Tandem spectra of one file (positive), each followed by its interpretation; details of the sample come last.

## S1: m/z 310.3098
55.055  0.12 (C4H7+) | 57.070  0.19 (C4H9+) | 59.050  0.03 (C3H7O+) | 60.045  0.21 (C2H6NO+) | 67.055  0.03 (C5H7+) | 69.070  0.31 (C5H9+) | 71.086  0.16 (C5H11+) | 81.070  0.11 (C6H9+) | 83.086  0.26 (C6H11+) | 85.028  0.10 | 85.101  0.10 (C6H13+) | 91.054  0.07 (C7H7+) | 95.086  0.13 (C7H11+) | 97.065  0.03 (C6H9O+) | 97.101  0.28 (C7H13+) | 105.034  0.03 | 105.070  0.07 (C8H9+) | 107.086  0.08 (C8H11+) | 109.101  0.14 (C8H13+) | 111.117  0.12 (C8H15+) | 121.101  0.12 (C9H13+) | 123.117  0.08 (C9H15+) | 125.133  0.03 (C9H17+) | 135.117  0.11 (C10H15+) | 137.133  0.07 (C10H17+) | 149.133  0.03 (C11H17+) | 268.300  0.29 (C18H38N+ loss of C2H2O) | 310.310  1.00 (precursor)
Interpretation: Best ion formula, uncertain: C20H40NO+. Retention 324 s.

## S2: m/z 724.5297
55.055  0.13 (C4H7+) | 67.055  0.36 (C5H7+) | 69.070  0.27 (C5H9+) | 71.086  0.10 (C5H11+) | 79.055  0.34 (C6H7+) | 81.070  0.50 (C6H9+) | 83.086  0.11 (C6H11+) | 91.054  0.36 (C7H7+) | 93.070  0.34 (C7H9+) | 95.086  0.45 (C7H11+) | 97.065  0.19 (C6H9O+) | 105.070  0.26 (C8H9+) | 107.086  0.28 (C8H11+) | 109.101  0.22 (C8H13+) | 117.070  0.16 (C9H9+) | 119.086  0.36 (C9H11+) | 121.101  0.28 (C9H13+) | 129.055  0.16 (C6H9O3+) | 131.086  0.15 (C10H11+) | 133.101  0.27 (C10H13+) | 135.117  0.14 (C10H15+) | 157.102  0.12 (C12H13+) | 203.180  0.19 (C15H23+) | 266.284  0.35 (C18H36N+) | 279.268  0.15 (C19H35O+) | 361.275  1.00 (C23H37O3+) | 362.278  0.10 | 364.262  0.66 (C18H39NO4P+)
Interpretation: The ion is C41H75NO7P+. Retention 327 s.

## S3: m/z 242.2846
57.070  0.37 (C4H9+) | 71.086  0.28 (C5H11+) | 85.101  0.17 (C6H13+) | 242.285  1.00 (precursor)
Interpretation: The ion is C16H36N+. Retention 328 s.

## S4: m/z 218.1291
56.050  1.00 (C3H6N+) | 58.066  0.04 (C3H8N+) | 70.066  0.04 (C4H8N+) | 97.076  0.20 (C5H9N2+) | 99.092  0.06 | 125.071  0.05 | 159.092  0.06 (C10H11N2+ loss of C2H5NO) | 187.087  0.06 | 218.130  0.13 (precursor)
Interpretation: Putatively Noramidopyrine (C12H15N3O, [M+H]+): CNc1c(C)n(C)n(-c2ccccc2)c1=O. (Azoles). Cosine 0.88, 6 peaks. Retention 328 s.

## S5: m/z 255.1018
105.034  0.64 (C7H5O+ benzoyl) | 177.055  0.11 (C10H9O3+ (*C(=O)c1cccc(C(C)C(=O)O)c1)) | 194.073  0.06 | 209.097  1.00 (C15H13O+ loss of CH2O2) | 210.100  0.07 | 255.102  0.15 (precursor)
Interpretation: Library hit: Ketoprofen; C16H14O3; [M+H]+; c1ccccc1C(=O)c1cccc(C(C)C(=O)O)c1. No standard was run, so an isomer is possible. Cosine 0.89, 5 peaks. Retention 329 s.

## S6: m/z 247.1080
56.050  0.08 (C3H6N+) | 84.045  0.42 (C4H6NO+) | 91.054  1.00 (C7H7+ benzyl/tropylium) | 124.087  0.60 | 129.066  0.82 (C5H9N2O2+ (*NC1CCC(=O)NC1=O)) | 136.076  0.26 (C8H10NO+ (*NC(=O)Cc1ccccc1)) | 218.129  0.04
Interpretation: Antineoplaston A10, C13H14N2O3, [M+H]+, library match (level 2). SMILES O=C1CCC(NC(=O)Cc2ccccc2)C(=O)N1. (Carboxylic acids and derivatives). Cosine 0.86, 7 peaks. Retention 330 s.

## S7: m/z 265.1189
83.061  0.04 (C4H7N2+) | 84.045  0.20 (C4H6NO+) | 91.054  0.17 (C7H7+ benzyl/tropylium) | 129.066  0.11 (C5H9N2O2+) | 130.050  1.00 (C5H8NO3+ (*C(CCC(N)=O)C(=O)O)) | 136.076  0.14 (C8H10NO+ (*NC(=O)Cc1ccccc1)) | 147.077  0.11 (C5H11N2O3+ (*NC(CCC(N)=O)C(=O)O)) | 148.061  0.05 | 151.076  0.04 | 224.030  0.09
Interpretation: Neutral formula C13H16N2O4 ([M+H]+); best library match Phenylacetylglutamine, SMILES NC(=O)CCC(NC(=O)Cc1ccccc1)C(=O)O. A positional isomer or stereoisomer could give the same spectrum. Belongs to Carboxylic acids and derivatives. Retention 336 s.

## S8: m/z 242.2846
57.070  0.39 (C4H9+) | 71.086  0.28 (C5H11+) | 85.101  0.17 (C6H13+) | 130.050  0.03 | 242.285  1.00 (precursor)
Interpretation: The ion is C16H36N+. May be an in-source fragment. Retention 339 s.

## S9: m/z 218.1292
56.050  1.00 (C3H6N+) | 97.076  0.19 (C5H9N2+) | 99.092  0.06 | 125.071  0.07 | 159.092  0.07 (C10H11N2+ loss of C2H5NO) | 187.087  0.06 | 218.129  0.16 (precursor)
Interpretation: Level 2: Noramidopyrine | C12H15N3O | [M+H]+ | c1(-n2c(=O)c(NC)c(C)n2C)ccccc1. (Organoheterocyclic compounds > Azoles). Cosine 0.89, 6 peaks. Retention 340 s.

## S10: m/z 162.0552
105.034  1.00 (C7H5O+ loss of C2H3NO) | 106.037  0.04 | 118.065  0.11 (C8H8N+ loss of CO2) | 134.060  0.06 (C8H8NO+ loss of CO) | 144.045  0.05 (C9H6NO+ loss of H2O) | 162.055  0.83 (precursor)
Interpretation: The ion is C9H8NO2+. Retention 340 s.

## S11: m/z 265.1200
84.045  0.20 (C4H6NO+) | 91.054  0.18 (C7H7+ benzyl/tropylium) | 129.066  0.11 (C5H9N2O2+) | 130.050  1.00 (C5H8NO3+ (*C(CCC(N)=O)C(=O)O)) | 136.076  0.14 (C8H10NO+ (*NC(=O)Cc1ccccc1)) | 147.077  0.10 (C5H11N2O3+ (*NC(CCC(N)=O)C(=O)O)) | 148.060  0.04 (C5H10NO4+) | 224.030  0.19
Interpretation: C13H16N2O4, seen as [M+H]+; assigned to Phenylacetylglutamine, NC(=O)CCC(NC(=O)Cc1ccccc1)C(=O)O. Class: Carboxylic acids and derivatives. Retention 348 s.
Possible structures for C13H16N2O4 [M+H]+ (probability): 0.96 Phenylacetylglutamine, NC(=O)CCC(NC(=O)Cc1ccccc1)C(=O)O; 0.04 something else

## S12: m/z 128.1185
58.066  0.07 (C3H8N+ loss of C3H6N2) | 59.061  0.12 (C2H7N2+ loss of C4H7N) | 60.045  0.05 | 70.066  0.41 (C4H8N+ loss of C2H6N2) | 82.065  0.04 (C5H8N+ loss of CH6N2) | 83.061  0.08 (C4H7N2+ loss of C2H7N) | 84.045  0.09 | 84.081  0.04 (C5H10N+ loss of CH4N2) | 85.076  0.25 (C4H9N2+ loss of C2H5N) | 86.060  0.08 | 86.097  0.05 (C5H12N+ loss of CH2N2) | 111.092  1.00 (C6H11N2+ loss of NH3) | 112.095  0.04 | 128.118  0.12 (precursor)
Interpretation: The ion is C6H14N3+. Retention 350 s.
Possible structures for C6H13N3 [M+H]+ (probability): 0.10 2-(2-methyl-4,5-dihydroimidazol-1-yl)ethanamine, CC1=NCCN1CCN; 0.90 something else

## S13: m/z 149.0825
67.030  1.00 (C3H3N2+ loss of C4H6N2) | 91.054  0.07 | 105.070  0.34 | 106.073  0.06 | 107.061  0.06 (C6H7N2+ loss of CH2N2) | 108.068  0.09 | 109.076  0.06 (C6H9N2+ loss of CN2) | 122.071  0.05 (C6H8N3+ loss of HCN) | 123.965  0.04 | 124.968  0.05 | 149.082  0.12 (precursor)
Interpretation: The ion is C7H9N4+. Retention 350 s.
Possible structures for C7H8N4 [M+H]+ (probability): 0.44 (2,6-dimethylpyrimidin-4-yl)cyanamide, Cc1cc(NC#N)nc(C)n1; 0.12 (4,6-Dimethylpyrimidin-2-yl)cyanamide, Cc1cc(C)nc(NC#N)n1; 0.09 5,7-dimethyl-[1,2,4]triazolo[1,5-a]pyrimidine, Cc1cc(C)n2ncnc2n1; 0.35 something else

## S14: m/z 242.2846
57.070  0.31 (C4H9+) | 71.086  0.26 (C5H11+) | 85.101  0.16 (C6H13+) | 130.050  0.04 | 178.960  0.02 | 242.285  1.00 (precursor)
Interpretation: The ion is C16H36N+. Class: Organonitrogen compounds. May be an in-source fragment. Retention 351 s.

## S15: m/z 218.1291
56.050  1.00 (C3H6N+) | 58.066  0.05 (C3H8N+) | 97.076  0.17 (C5H9N2+) | 99.092  0.05 | 125.071  0.05 | 159.092  0.05 (C10H11N2+ loss of C2H5NO) | 187.087  0.06 | 218.129  0.12 (precursor)
Interpretation: Noramidopyrine, C12H15N3O, [M+H]+, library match (level 2). SMILES CNc1c(C)n(C)n(-c2ccccc2)c1=O No standard was run, so an isomer is possible. Belongs to Organoheterocyclic compounds / Azoles. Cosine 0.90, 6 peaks. Retention 351 s.

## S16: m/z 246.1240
56.050  1.00 (C3H6N+) | 58.066  0.04 (C3H8N+) | 70.066  0.05 (C4H8N+) | 83.061  0.06 (C4H7N2+) | 84.045  0.28 (C4H6NO+) | 91.054  0.77 (C7H7+) | 97.076  0.20 (C5H9N2+) | 99.092  0.06 (C5H11N2+) | 124.087  0.33 (C6H10N3+) | 125.071  0.07 (C6H9N2O+) | 129.066  0.61 (C5H9N2O2+) | 130.050  0.06 | 136.076  0.23 (C8H10NO+) | 159.093  0.08 (C10H11N2+ loss of C3H5NO2) | 187.087  0.10 (C11H11N2O+ loss of C2H5NO) | 218.129  0.70 (C12H16N3O+ loss of CO) | 228.114  0.05 (C13H14N3O+ loss of H2O) | 246.124  0.40 (precursor)
Interpretation: The ion is C13H16N3O2+. Retention 353 s.
Possible structures for C13H15N3O2 [M+H]+ (probability): 0.26 Cc1c(N(C)C=O)c(=O)n(-c2ccccc2)n1C; 0.74 something else

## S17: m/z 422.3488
57.070  0.43 (C4H9+) | 71.086  0.47 (C5H11+) | 73.029  0.81 (C3H5O2+) | 85.101  0.27 (C6H13+) | 89.060  0.79 | 99.117  0.04 (C7H15+) | 107.071  0.04 (C4H11O3+) | 133.086  0.49 | 177.113  0.06 | 195.123  1.00 (C8H19O5+) | 223.118  0.13 (C9H19O6+) | 377.328  0.18 (C21H45O5+ loss of CH3NO)
Interpretation: Likely formula C22H44O6 ([M+NH4]+, ion C22H48NO6+). Class: Carboxylic acids and derivatives. Retention 354 s.
Possible structures for C22H44O6 [M+NH4]+ (probability): 0.20 CCCCCCCCCCCCCOCCOCCOCCOCCOC=O (in silico); 0.80 something else

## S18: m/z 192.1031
105.070  0.10 (C8H9+ loss of C3H5NO2) | 110.071  0.06 | 118.065  0.06 (C8H8N+ loss of C3H6O2) | 120.081  0.27 (C8H10N+ loss of C3H4O2) | 128.107  0.58 | 146.060  0.47 (C9H8NO+ loss of C2H6O) | 146.097  1.00 (C10H12N+ loss of CH2O2) | 149.082  0.16 | 150.055  0.09 (C8H8NO2+ loss of C3H6) | 150.103  0.05 | 151.098  0.06 | 192.102  0.18 (precursor)
Interpretation: The ion is C11H14NO2+. Retention 354 s.

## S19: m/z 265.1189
84.045  0.18 (C4H6NO+) | 91.054  0.17 (C7H7+ benzyl/tropylium) | 102.055  0.05 (C4H8NO2+) | 129.066  0.11 (C5H9N2O2+) | 130.050  1.00 (C5H8NO3+ (*C(CCC(N)=O)C(=O)O)) | 136.076  0.14 (C8H10NO+ (*NC(=O)Cc1ccccc1)) | 147.077  0.10 (C5H11N2O3+ (*NC(CCC(N)=O)C(=O)O)) | 148.061  0.04 | 224.030  0.40
Interpretation: [M+H]+, C13H16N2O4, NC(=O)CCC(NC(=O)Cc1ccccc1)C(=O)O, Phenylacetylglutamine [level 2] Regioisomers cannot be ruled out by MS2. Retention 361 s.

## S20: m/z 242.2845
57.070  0.31 (C4H9+) | 69.070  0.01 (C5H9+) | 71.086  0.26 (C5H11+) | 84.045  0.01 | 85.101  0.15 (C6H13+) | 114.956  0.02 | 130.050  0.04 | 178.961  0.02 | 202.109  0.02 | 242.285  1.00 (precursor)
Interpretation: The ion is C16H36N+. Retention 361 s.

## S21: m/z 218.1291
56.050  1.00 (C3H6N+) | 58.066  0.05 (C3H8N+) | 97.076  0.21 (C5H9N2+) | 99.092  0.06 | 125.071  0.07 | 141.066  0.04 | 159.092  0.07 (C10H11N2+ loss of C2H5NO) | 187.087  0.07 | 218.129  0.16 (precursor)
Interpretation: Putatively Noramidopyrine (C12H15N3O, [M+H]+): CNc1c(C)n(C)n(-c2ccccc2)c1=O. Belongs to Organoheterocyclic compounds / Azoles. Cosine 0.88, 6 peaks. Retention 362 s.

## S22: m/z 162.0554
54.034  0.06 (C3H4N+) | 81.045  0.06 | 82.053  0.04 | 105.034  1.00 (C7H5O+ loss of C2H3NO) | 118.065  0.11 (C8H8N+ loss of CO2) | 120.056  0.05 | 121.064  0.06 | 122.072  0.10 | 134.061  0.05 (C8H8NO+ loss of CO) | 162.055  0.49 (precursor)
Interpretation: The ion is C9H8NO2+. Retention 365 s.
Possible structures for C9H9NO3 [M+H-H2O]+ (probability): 0.30 Hippuric acid, O=C(O)CNC(=O)c1ccccc1; 0.70 something else

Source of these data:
MS platform: Q Exactive
Study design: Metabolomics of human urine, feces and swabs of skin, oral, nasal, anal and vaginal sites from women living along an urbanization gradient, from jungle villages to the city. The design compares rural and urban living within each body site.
Run type: blank
Method: C18 positive ESI, Q Exactive
Dataset: Amerindians UrbanizationGradient
